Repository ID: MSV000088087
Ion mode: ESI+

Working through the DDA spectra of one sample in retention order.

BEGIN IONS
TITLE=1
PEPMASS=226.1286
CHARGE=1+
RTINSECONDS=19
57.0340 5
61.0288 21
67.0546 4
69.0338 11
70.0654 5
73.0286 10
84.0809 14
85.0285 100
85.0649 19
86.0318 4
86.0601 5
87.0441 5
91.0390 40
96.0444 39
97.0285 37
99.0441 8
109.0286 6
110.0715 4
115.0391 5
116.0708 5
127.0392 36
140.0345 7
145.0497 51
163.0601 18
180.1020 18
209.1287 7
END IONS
Composition C8H20NO6+; not identified further.
Annotated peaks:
  57.0340 = C3H5O+
  61.0288 = C2H5O2+
  67.0546 = C5H7+
  69.0338 = C4H5O+
  73.0286 = C3H5O2+
  85.0285 = C4H5O2+
  85.0649 = C5H9O+
  87.0441 = C4H7O2+
  91.0390 = C3H7O3+
  97.0285 = C5H5O2+
  99.0441 = C5H7O2+
  109.0286 = C6H5O2+
  115.0391 = C5H7O3+
  127.0392 = C6H7O3+ (loss of C2H13NO3)
  145.0497 = C6H9O4+ (loss of C2H11NO2)
  163.0601 = C6H11O5+ (loss of C2H9NO)

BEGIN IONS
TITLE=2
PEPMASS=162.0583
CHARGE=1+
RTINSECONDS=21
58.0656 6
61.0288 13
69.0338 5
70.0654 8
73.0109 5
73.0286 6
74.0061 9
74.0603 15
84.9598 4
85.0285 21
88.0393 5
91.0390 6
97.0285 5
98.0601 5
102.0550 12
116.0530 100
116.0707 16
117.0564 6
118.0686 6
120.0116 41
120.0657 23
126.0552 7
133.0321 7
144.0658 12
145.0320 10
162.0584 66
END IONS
Ion C6H12NO2S+, likely [M+H]+ of C6H11NO2S; structure open. Class: Carboxylic acids and derivatives.
Annotated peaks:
  58.0656 = C3H8N+
  61.0288 = C2H5O2+
  69.0338 = C4H5O+ (loss of C2H7NOS)
  70.0654 = C4H8N+ (loss of C2H4O2S)
  73.0109 = C3H5S+ (loss of C3H7NO2)
  73.0286 = C3H5O2+ (loss of C3H7NS)
  74.0061 = C2H4NS+ (loss of C4H8O2)
  74.0603 = C3H8NO+ (loss of C3H4OS)
  85.0285 = C4H5O2+ (loss of C2H7NS)
  88.0393 = C3H6NO2+ (loss of C3H6S)
  97.0285 = C5H5O2+ (loss of CH7NS)
  98.0601 = C5H8NO+ (loss of CH4OS)
  102.0550 = C4H8NO2+ (loss of C2H4S)
  116.0530 = C5H10NS+ (loss of CH2O2)
  116.0707 = C5H10NO2+ (loss of CH2S)
  118.0686 = C5H12NS+ (loss of CO2)
  120.0116 = C3H6NO2S+ (loss of C3H6)
  126.0552 = C6H8NO2+ (loss of H4S)
  133.0321 = C5H9O2S+ (loss of CH3N)
  145.0320 = C6H9O2S+ (loss of NH3)
  162.0584 = C6H12NO2S+ precursor
Structure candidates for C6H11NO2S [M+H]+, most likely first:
  0.31 S-allyl-L-cysteine, C=CCSCC(N)C(=O)O
  0.04 6-methylthiomorpholine-3-carboxylic acid, CC1CNC(C(=O)O)CS1
  0.65 none of these

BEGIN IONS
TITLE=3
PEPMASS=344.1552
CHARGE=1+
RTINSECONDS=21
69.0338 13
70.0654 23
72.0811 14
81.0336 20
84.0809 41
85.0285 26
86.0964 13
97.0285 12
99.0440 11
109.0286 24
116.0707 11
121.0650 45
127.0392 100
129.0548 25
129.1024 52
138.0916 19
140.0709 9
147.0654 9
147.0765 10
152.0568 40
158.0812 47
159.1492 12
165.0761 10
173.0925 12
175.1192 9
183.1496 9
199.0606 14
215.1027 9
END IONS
Composition C12H26NO10+; not identified further.
Annotated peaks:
  69.0338 = C4H5O+
  81.0336 = C5H5O+
  85.0285 = C4H5O2+
  97.0285 = C5H5O2+
  99.0440 = C5H7O2+
  109.0286 = C6H5O2+
  121.0650 = C8H9O+
  127.0392 = C6H7O3+
  129.0548 = C6H9O3+
  147.0654 = C6H11O4+
  158.0812 = C7H12NO3+
  165.0761 = C6H13O5+
  199.0606 = C9H11O5+

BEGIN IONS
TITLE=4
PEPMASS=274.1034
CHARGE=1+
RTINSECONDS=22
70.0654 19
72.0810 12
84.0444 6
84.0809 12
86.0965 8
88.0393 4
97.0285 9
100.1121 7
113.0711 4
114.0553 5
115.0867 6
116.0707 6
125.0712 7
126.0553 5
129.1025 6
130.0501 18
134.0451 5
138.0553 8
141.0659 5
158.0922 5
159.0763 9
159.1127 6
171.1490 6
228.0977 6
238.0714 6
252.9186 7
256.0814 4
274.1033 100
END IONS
Ion C10H16N3O6+, likely [M+H]+ of C10H15N3O6; structure open.
Annotated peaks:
  70.0654 = C4H8N+
  72.0810 = C4H10N+
  84.0444 = C4H6NO+
  84.0809 = C5H10N+
  86.0965 = C5H12N+
  88.0393 = C3H6NO2+
  97.0285 = C5H5O2+
  100.1121 = C6H14N+
  113.0711 = C5H9N2O+
  114.0553 = C5H8NO2+
  115.0867 = C5H11N2O+
  116.0707 = C5H10NO2+
  125.0712 = C6H9N2O+
  126.0553 = C6H8NO2+
  129.1025 = C6H13N2O+
  130.0501 = C5H8NO3+
  134.0451 = C4H8NO4+
  138.0553 = C7H8NO2+
  141.0659 = C6H9N2O2+
  158.0922 = C6H12N3O2+
  159.0763 = C6H11N2O3+
  159.1127 = C7H15N2O2+
  228.0977 = C9H14N3O4+ (loss of CH2O2)
  274.1033 = C10H16N3O6+ precursor

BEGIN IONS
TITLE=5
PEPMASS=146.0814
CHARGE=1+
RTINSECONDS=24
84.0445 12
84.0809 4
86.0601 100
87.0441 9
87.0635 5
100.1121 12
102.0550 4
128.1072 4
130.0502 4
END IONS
C6H11NO3, [M+H]+: 4-acetamidobutanoate or an isomer (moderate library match). CC(O)=NCCCC(=O)O.
Annotated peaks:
  84.0809 = C5H10N+ (loss of CH2O3)
  86.0601 = C4H8NO+ (loss of C2H4O2)
  87.0441 = C4H7O2+ (loss of C2H5NO)

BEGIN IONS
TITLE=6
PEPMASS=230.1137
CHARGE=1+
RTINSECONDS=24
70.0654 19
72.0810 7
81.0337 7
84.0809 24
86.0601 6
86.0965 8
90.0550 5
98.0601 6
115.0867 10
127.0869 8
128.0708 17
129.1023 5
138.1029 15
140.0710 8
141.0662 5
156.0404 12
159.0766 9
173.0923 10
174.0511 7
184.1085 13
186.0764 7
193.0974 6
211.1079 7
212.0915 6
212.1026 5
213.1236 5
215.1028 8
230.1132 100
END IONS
Ion C9H16N3O4+, likely [M+H]+ of C9H15N3O4; structure open.
Annotated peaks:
  70.0654 = C4H8N+
  72.0810 = C4H10N+
  81.0337 = C5H5O+
  84.0809 = C5H10N+
  86.0601 = C4H8NO+
  86.0965 = C5H12N+
  90.0550 = C3H8NO2+
  98.0601 = C5H8NO+
  115.0867 = C5H11N2O+
  127.0869 = C6H11N2O+
  128.0708 = C6H10NO2+
  129.1023 = C6H13N2O+
  138.1029 = C7H12N3+ (loss of C2H4O4)
  140.0710 = C7H10NO2+ (loss of C2H6N2O2)
  141.0662 = C6H9N2O2+ (loss of C3H7NO2)
  156.0404 = C5H6N3O3+ (loss of C4H10O)
  159.0766 = C6H11N2O3+ (loss of C3H5NO)
  173.0923 = C7H13N2O3+ (loss of C2H3NO)
  174.0511 = C5H8N3O4+ (loss of C4H8)
  184.1085 = C8H14N3O2+ (loss of CH2O2)
  186.0764 = C8H12NO4+ (loss of CH4N2)
  212.1026 = C9H14N3O3+ (loss of H2O)
  230.1132 = C9H16N3O4+ precursor

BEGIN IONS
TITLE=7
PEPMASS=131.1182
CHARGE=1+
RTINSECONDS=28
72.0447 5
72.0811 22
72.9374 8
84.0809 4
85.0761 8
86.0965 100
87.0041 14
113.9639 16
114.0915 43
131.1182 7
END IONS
Composition C6H15N2O+; not identified further. Possibly formed in the source.
Annotated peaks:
  72.0447 = C3H6NO+ (loss of C3H9N)
  72.0811 = C4H10N+ (loss of C2H5NO)
  84.0809 = C5H10N+ (loss of CH5NO)
  85.0761 = C4H9N2+ (loss of C2H6O)
  86.0965 = C5H12N+ (loss of CH3NO)
  114.0915 = C6H12NO+ (loss of NH3)
  131.1182 = C6H15N2O+ precursor

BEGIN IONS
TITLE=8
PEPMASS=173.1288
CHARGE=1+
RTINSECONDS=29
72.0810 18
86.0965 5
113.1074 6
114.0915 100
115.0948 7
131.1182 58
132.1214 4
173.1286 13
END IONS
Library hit: N-(4-acetamidobutyl)acetamide; C8H16N2O2; [M+H]+; CC(=O)NCCCCNC(C)=O. Stereochemistry is not determined.
Annotated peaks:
  72.0810 = C4H10N+
  86.0965 = C5H12N+ (loss of C3H5NO2)
  113.1074 = C6H13N2+ (loss of C2H4O2)
  114.0915 = C6H12NO+ (loss of C2H5NO)
  131.1182 = C6H15N2O+ (loss of C2H2O)
  173.1286 = C8H17N2O2+ precursor

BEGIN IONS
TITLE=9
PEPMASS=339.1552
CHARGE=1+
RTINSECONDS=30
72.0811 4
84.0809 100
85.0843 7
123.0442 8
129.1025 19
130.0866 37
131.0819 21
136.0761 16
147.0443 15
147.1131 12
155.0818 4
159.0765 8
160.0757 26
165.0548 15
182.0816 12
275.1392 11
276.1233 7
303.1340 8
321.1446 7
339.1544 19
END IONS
Best ion formula, uncertain: C16H23N2O6+.
Annotated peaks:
  72.0811 = C4H10N+
  84.0809 = C5H10N+
  123.0442 = C7H7O2+
  129.1025 = C6H13N2O+
  130.0866 = C6H12NO2+
  131.0819 = C5H11N2O2+
  136.0761 = C8H10NO+
  147.0443 = C9H7O2+
  147.1131 = C6H15N2O2+
  155.0818 = C7H11N2O2+
  159.0765 = C6H11N2O3+
  160.0757 = C10H10NO+
  165.0548 = C9H9O3+
  182.0816 = C9H12NO3+
  275.1392 = C15H19N2O3+ (loss of CH2O2 + H2O)
  276.1233 = C15H18NO4+ (loss of CH5NO2)
  303.1340 = C16H19N2O4+ (loss of 2 H2O)
  321.1446 = C16H21N2O5+ (loss of H2O)
  339.1544 = C16H23N2O6+ precursor

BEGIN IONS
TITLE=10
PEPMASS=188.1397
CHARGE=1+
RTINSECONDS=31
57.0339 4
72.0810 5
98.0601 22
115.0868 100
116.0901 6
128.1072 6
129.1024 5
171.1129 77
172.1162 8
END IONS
Composition C8H18N3O2+; not identified further.
Annotated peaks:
  57.0339 = C3H5O+
  72.0810 = C4H10N+
  98.0601 = C5H8NO+ (loss of C3H10N2O)
  115.0868 = C5H11N2O+ (loss of C3H7NO)
  128.1072 = C7H14NO+ (loss of CH4N2O)
  129.1024 = C6H13N2O+ (loss of C2H5NO)
  171.1129 = C8H15N2O2+ (loss of NH3)

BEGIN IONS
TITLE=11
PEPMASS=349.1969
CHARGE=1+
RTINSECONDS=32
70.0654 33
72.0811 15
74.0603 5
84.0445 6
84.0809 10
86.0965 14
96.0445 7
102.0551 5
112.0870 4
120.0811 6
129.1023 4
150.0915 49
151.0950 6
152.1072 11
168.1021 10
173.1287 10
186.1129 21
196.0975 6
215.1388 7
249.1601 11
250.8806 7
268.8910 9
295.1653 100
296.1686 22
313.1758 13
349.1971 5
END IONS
Ion C15H29N2O7+, likely [M+H]+ of C15H28N2O7; structure open.
Annotated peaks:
  70.0654 = C4H8N+
  72.0811 = C4H10N+
  74.0603 = C3H8NO+
  84.0445 = C4H6NO+
  84.0809 = C5H10N+
  86.0965 = C5H12N+
  96.0445 = C5H6NO+
  102.0551 = C4H8NO2+
  120.0811 = C8H10N+
  129.1023 = C6H13N2O+
  150.0915 = C9H12NO+
  152.1072 = C9H14NO+
  168.1021 = C9H14NO2+
  173.1287 = C8H17N2O2+
  186.1129 = C9H16NO3+
  215.1388 = C10H19N2O3+
  249.1601 = C14H21N2O2+
  295.1653 = C15H23N2O4+ (loss of 3 H2O)
  313.1758 = C15H25N2O5+ (loss of 2 H2O)
  349.1971 = C15H29N2O7+ precursor

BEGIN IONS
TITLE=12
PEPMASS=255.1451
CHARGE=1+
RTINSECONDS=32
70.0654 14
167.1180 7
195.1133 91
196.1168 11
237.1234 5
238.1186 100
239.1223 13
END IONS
Composition C11H19N4O3+; not identified further.
Annotated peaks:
  70.0654 = C4H8N+
  167.1180 = C9H15N2O+ (loss of C2H4N2O2)
  195.1133 = C10H15N2O2+ (loss of CH4N2O)
  238.1186 = C11H16N3O3+ (loss of NH3)

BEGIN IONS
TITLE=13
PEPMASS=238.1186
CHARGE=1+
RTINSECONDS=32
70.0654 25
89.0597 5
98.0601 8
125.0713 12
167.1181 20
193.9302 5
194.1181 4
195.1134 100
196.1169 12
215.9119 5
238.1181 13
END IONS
Composition C11H16N3O3+; not identified further.
Annotated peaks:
  70.0654 = C4H8N+
  98.0601 = C5H8NO+
  125.0713 = C6H9N2O+
  167.1181 = C9H15N2O+ (loss of C2HNO2)
  195.1134 = C10H15N2O2+ (loss of HNCO)
  238.1181 = C11H16N3O3+ precursor

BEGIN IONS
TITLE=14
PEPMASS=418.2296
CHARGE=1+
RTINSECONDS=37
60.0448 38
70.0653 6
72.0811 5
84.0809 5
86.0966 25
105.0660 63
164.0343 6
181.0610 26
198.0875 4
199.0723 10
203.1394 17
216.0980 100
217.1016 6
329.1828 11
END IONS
Ion C17H32N5O7+, likely [M+H]+ of C17H31N5O7; structure open.
Annotated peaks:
  60.0448 = C2H6NO+
  70.0653 = C4H8N+
  72.0811 = C4H10N+
  84.0809 = C5H10N+
  86.0966 = C5H12N+
  105.0660 = C3H9N2O2+
  164.0343 = C8H6NO3+
  181.0610 = C8H9N2O3+
  198.0875 = C8H12N3O3+
  199.0723 = C8H11N2O4+
  203.1394 = C9H19N2O3+
  216.0980 = C8H14N3O4+
  329.1828 = C14H25N4O5+ (loss of C3H7NO2)
Structure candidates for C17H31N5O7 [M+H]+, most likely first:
  0.15 CC(C)CC(NC(=O)C(CCC(N)=O)NC(=O)C(N)CO)C(=O)NC(C)C(=O)O (in silico)
  0.85 none of these

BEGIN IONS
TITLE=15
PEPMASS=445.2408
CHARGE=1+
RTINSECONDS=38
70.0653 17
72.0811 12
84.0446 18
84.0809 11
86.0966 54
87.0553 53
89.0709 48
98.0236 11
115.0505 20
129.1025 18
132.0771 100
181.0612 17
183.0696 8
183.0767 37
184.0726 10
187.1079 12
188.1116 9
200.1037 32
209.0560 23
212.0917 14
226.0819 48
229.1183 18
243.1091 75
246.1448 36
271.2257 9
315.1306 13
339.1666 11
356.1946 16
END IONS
Ion C18H33N6O7+, likely [M+H]+ of C18H32N6O7; structure open.
Annotated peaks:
  70.0653 = C4H8N+
  72.0811 = C4H10N+
  84.0446 = C4H6NO+
  84.0809 = C5H10N+
  86.0966 = C5H12N+
  87.0553 = C3H7N2O+
  89.0709 = C3H9N2O+
  98.0236 = C4H4NO2+
  115.0505 = C4H7N2O2+
  129.1025 = C6H13N2O+
  132.0771 = C4H10N3O2+
  181.0612 = C8H9N2O3+
  183.0767 = C8H11N2O3+
  184.0726 = C7H10N3O3+
  187.1079 = C8H15N2O3+
  200.1037 = C8H14N3O3+
  209.0560 = C9H9N2O4+
  212.0917 = C10H14NO4+
  226.0819 = C9H12N3O4+
  229.1183 = C10H17N2O4+
  243.1091 = C9H15N4O4+
  246.1448 = C10H20N3O4+
  315.1306 = C12H19N4O6+
  339.1666 = C15H23N4O5+

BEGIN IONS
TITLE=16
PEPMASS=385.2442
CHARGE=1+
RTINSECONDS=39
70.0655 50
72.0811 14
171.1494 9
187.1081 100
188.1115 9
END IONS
Ion C18H33N4O5+, likely [M+H]+ of C18H32N4O5; structure open.
Annotated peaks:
  70.0655 = C4H8N+
  72.0811 = C4H10N+
  171.1494 = C9H19N2O+
  187.1081 = C8H15N2O3+
Structure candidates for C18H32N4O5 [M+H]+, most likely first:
  0.21 CC(NC(=O)C1CCCN1C(=O)C(NC(=O)C(N)C(C)C)C(C)C)C(=O)O (in silico)
  0.79 none of these

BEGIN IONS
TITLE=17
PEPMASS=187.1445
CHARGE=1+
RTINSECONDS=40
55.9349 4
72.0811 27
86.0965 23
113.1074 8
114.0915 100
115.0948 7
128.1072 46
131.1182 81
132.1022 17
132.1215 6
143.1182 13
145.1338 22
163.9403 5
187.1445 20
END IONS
Composition C9H19N2O2+; not identified further.
Annotated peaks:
  72.0811 = C4H10N+
  86.0965 = C5H12N+
  113.1074 = C6H13N2+ (loss of C3H6O2)
  114.0915 = C6H12NO+ (loss of C3H7NO)
  128.1072 = C7H14NO+ (loss of C2H5NO)
  131.1182 = C6H15N2O+ (loss of C3H4O)
  132.1022 = C6H14NO2+ (loss of C3H5N)
  143.1182 = C7H15N2O+ (loss of C2H4O)
  145.1338 = C7H17N2O+ (loss of C2H2O)
  187.1445 = C9H19N2O2+ precursor

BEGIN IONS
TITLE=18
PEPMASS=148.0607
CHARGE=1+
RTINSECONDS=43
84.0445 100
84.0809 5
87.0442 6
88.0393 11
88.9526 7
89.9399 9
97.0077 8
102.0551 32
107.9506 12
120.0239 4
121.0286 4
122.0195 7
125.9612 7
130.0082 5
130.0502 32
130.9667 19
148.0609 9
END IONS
Composition C5H10NO4+; not identified further. Possibly formed in the source.
Annotated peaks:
  84.0445 = C4H6NO+ (loss of CH2O2 + H2O)
  87.0442 = C4H7O2+ (loss of CH3NO2)
  88.0393 = C3H6NO2+ (loss of C2H4O2)
  102.0551 = C4H8NO2+ (loss of CH2O2)
  130.0502 = C5H8NO3+ (loss of H2O)
  148.0609 = C5H10NO4+ precursor

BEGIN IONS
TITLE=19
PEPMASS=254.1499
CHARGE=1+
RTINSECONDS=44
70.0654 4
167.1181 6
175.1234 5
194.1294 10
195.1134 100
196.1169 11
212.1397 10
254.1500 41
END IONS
Composition C12H20N3O3+; not identified further.
Annotated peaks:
  70.0654 = C4H8N+
  167.1181 = C9H15N2O+ (loss of C3H5NO2)
  175.1234 = C11H15N2+ (loss of CH5NO3)
  194.1294 = C10H16N3O+ (loss of C2H4O2)
  195.1134 = C10H15N2O2+ (loss of C2H5NO)
  212.1397 = C10H18N3O2+ (loss of C2H2O)
  254.1500 = C12H20N3O3+ precursor

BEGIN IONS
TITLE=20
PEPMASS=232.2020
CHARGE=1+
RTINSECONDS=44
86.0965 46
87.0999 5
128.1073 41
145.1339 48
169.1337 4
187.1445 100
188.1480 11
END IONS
Ion C11H26N3O2+, likely [M+NH4]+ of C11H22N2O2; structure open. Class: Carboxylic acids and derivatives.
Annotated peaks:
  86.0965 = C5H12N+
  128.1073 = C7H14NO+
  145.1339 = C7H17N2O+ (loss of C4H9NO)
  169.1337 = C9H17N2O+ (loss of C2H9NO)
  187.1445 = C9H19N2O2+ (loss of C2H7N)

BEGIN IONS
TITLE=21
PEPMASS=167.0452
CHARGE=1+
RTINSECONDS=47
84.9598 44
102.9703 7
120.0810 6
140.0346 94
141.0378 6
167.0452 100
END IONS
Ion C7H7N2O3+, likely [M+H]+ of C7H6N2O3; structure open. Class: Pyridines and derivatives.
Annotated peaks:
  140.0346 = C6H6NO3+ (loss of HCN)
  167.0452 = C7H7N2O3+ precursor
Structure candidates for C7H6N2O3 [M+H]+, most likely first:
  0.12 6-carbamoylpyridine-2-carboxylic acid, NC(=O)c1cccc(C(=O)O)n1
  0.08 2-carbamoylpyridine-4-carboxylic acid, NC(=O)c1cc(C(=O)O)ccn1
  0.80 none of these

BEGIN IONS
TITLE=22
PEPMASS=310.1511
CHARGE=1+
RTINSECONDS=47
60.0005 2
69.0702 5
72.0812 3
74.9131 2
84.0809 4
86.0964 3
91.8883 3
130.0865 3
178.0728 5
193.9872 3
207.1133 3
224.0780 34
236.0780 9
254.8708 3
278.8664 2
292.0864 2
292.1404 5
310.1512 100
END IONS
Best formula C13H19N5O4 as [M+H]+; not identified further.
Annotated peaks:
  69.0702 = C5H9+
  72.0812 = C4H10N+
  84.0809 = C5H10N+
  86.0964 = C5H12N+
  130.0865 = C6H12NO2+
  178.0728 = C7H8N5O+
  207.1133 = C11H15N2O2+
  224.0780 = C8H10N5O3+ (loss of C5H10O)
  236.0780 = C9H10N5O3+ (loss of C4H10O)
  292.1404 = C13H18N5O3+ (loss of H2O)
  310.1512 = C13H20N5O4+ precursor
